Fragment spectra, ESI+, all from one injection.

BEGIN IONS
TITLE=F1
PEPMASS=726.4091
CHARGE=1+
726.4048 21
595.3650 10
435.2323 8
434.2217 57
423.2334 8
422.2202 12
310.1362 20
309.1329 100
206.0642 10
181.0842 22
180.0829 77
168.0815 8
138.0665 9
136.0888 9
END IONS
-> Ion C40H50F2N9O2+; neutral C40H49F2N9O2, RDBE 20; structure open. RT 256 s.
Fragment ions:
m/z 726.4048 C40H50F2N9O2+ (precursor)
m/z 180.0829 C7H12F2NO2+
m/z 136.0888 C4H11FN3O+

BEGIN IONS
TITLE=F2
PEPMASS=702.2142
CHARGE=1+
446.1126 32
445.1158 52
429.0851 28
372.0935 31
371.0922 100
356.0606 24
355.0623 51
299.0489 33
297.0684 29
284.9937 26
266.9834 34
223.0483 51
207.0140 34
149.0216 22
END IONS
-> C30H35F3N3O13+ fits the precursor and fragments; [M+H]+ of C30H34F3N3O13. Structure not assigned. RT 506 s.
Fragment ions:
m/z 223.0483 C11H6F3N2+
m/z 149.0216 C6H4F3O+

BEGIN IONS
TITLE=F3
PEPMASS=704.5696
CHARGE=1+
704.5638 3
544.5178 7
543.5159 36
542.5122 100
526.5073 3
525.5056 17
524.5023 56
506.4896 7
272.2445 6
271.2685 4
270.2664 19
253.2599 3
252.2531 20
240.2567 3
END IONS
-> C39H78NO9+; most likely C39H77NO9 as [M+H]+. No structure assigned. RT 513 s.
Fragment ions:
m/z 704.5638 C39H78NO9+ (precursor)
m/z 542.5122 C33H68NO4+ loss of C6H10O5
m/z 524.5023 C33H66NO3+ loss of C6H12O6

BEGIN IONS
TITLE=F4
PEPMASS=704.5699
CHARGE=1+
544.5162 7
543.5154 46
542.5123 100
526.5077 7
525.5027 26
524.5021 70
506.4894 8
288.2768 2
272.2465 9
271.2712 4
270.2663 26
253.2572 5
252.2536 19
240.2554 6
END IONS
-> C39H78NO9+; most likely C39H77NO9 as [M+H]+. No structure assigned. RT 514 s.
Fragment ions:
m/z 542.5123 C33H68NO4+ loss of C6H10O5
m/z 524.5021 C33H66NO3+ loss of C6H12O6

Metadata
Source: Homo sapiens
Mass spectrometer: maXis
Study design: Evaluation of a fecal sampling kit by LC-MS, comparing swab storage solutions of 95% versus 100% ethanol. Kit components (swabs, solutions) and solvents were run as blanks alongside human fecal swab samples.
Sample: material: feces on swab; treatment: storage in 95% ethanol
Project: 20200205 FecalKit LCMS Evaluation
Keywords: fecal, swabs
